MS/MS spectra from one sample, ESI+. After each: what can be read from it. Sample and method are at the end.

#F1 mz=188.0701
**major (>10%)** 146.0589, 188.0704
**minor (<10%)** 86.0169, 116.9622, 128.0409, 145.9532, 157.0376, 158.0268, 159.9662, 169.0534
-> The ion is C11H10NO2+. RT = 1.3 min.
Peaks: 188.0704 = precursor | 146.0589 = C9H8NO+ (loss of C2H2O)

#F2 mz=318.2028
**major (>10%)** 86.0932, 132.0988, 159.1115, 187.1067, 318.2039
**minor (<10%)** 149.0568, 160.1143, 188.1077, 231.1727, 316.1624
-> Likely formula C14H27N3O5 ([M+H]+, ion C14H28N3O5+). Class: Carboxylic acids and derivatives. RT = 2.2 min.
Candidates for C14H27N3O5 [M+H]+, with the chance of each: 0.25 Ser-Val-Leu, CC(C)CC(NC(=O)C(NC(=O)C(N)CO)C(C)C)C(=O)O | 0.12 Ser-Val-Ile, CCC(C)C(NC(=O)C(NC(=O)C(N)CO)C(C)C)C(=O)O | 0.63 something else
Peaks: 318.2039 = precursor | 187.1067 = C8H15N2O3+ | 159.1115 = C7H15N2O2+

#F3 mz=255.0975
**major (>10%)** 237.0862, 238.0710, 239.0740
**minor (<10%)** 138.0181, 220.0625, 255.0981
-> The ion is C11H15N2O5+. RT = 2.3 min.
Peaks: 255.0981 = precursor | 238.0710 = C11H12NO5+ (loss of NH3) | 237.0862 = C11H13N2O4+ (loss of H2O) | 138.0181 = C6H4NO3+

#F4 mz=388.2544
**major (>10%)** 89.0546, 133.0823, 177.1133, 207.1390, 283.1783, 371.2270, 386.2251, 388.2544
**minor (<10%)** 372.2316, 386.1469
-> The ion is C16H38NO9+. This ion alone may not settle the call. RT = 2.4 min.
Peaks: 388.2544 = precursor | 371.2270 = C16H35O9+ (loss of NH3) | 283.1783 = C15H25NO4+• | 177.1133 = C11H15NO+•

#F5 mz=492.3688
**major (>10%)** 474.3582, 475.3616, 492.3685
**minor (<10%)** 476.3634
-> The ion is C29H50NO5+. Class: Steroids and steroid derivatives. RT = 3.0 min.
Peaks: 492.3685 = precursor | 474.3582 = C29H48NO4+ (loss of H2O)

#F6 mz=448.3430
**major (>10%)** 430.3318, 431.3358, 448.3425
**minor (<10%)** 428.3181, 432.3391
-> The ion is C27H46NO4+. Class: Steroids and steroid derivatives. RT = 3.0 min.
Peaks: 448.3425 = precursor | 430.3318 = C27H44NO3+ (loss of H2O)

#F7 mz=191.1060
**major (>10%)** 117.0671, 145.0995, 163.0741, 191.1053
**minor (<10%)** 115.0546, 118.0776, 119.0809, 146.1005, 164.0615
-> The ion is C12H15O2+. Possibly formed in the source. RT = 3.1 min.
Peaks: 191.1053 = precursor | 163.0741 = C10H11O2+ (loss of C2H4) | 145.0995 = C11H13+ (loss of CH2O2) | 115.0546 = C9H7+ (loss of C3H8O2)

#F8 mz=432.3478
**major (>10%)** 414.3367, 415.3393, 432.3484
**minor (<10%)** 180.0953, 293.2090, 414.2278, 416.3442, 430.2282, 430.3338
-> The ion is C27H46NO3+. RT = 3.3 min.
Peaks: 432.3484 = precursor | 414.3367 = C27H44NO2+ (loss of H2O) | 293.2090 = C18H29O3+

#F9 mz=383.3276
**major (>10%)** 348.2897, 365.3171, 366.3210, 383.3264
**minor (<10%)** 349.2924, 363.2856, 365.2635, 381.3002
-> Likely formula C22H42N2O3 ([M+H]+, ion C22H43N2O3+). RT = 3.5 min.
Peaks: 383.3264 = precursor | 365.3171 = C22H41N2O2+ (loss of H2O) | 348.2897 = C22H38NO2+ (loss of H2O + NH3)

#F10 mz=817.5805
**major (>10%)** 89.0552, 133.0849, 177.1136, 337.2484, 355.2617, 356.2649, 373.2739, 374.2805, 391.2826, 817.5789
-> The ion is C48H81O10+. RT = 3.6 min.
Peaks: 817.5789 = precursor | 391.2826 = C24H39O4+ | 374.2805 = C24H38O3+• | 373.2739 = C24H37O3+ | 355.2617 = C24H35O2+

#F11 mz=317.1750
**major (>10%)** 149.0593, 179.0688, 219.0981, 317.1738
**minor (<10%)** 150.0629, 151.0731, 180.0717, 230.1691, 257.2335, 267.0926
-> The ion is C19H25O4+. RT = 3.9 min.
Peaks: 179.0688 = C10H11O3+ | 149.0593 = C9H9O2+

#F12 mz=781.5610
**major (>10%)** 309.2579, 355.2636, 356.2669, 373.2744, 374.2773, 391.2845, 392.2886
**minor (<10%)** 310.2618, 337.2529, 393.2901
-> The ion is C48H77O8+. Class: Steroids and steroid derivatives. RT = 3.9 min.
Peaks: 391.2845 = C24H39O4+ | 373.2744 = C24H37O3+ | 355.2636 = C24H35O2+ | 337.2529 = C24H33O+ | 309.2579 = C23H33+

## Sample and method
Species: Homo sapiens
MS platform: maXis
Run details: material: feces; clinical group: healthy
Project: DrugMetabolism
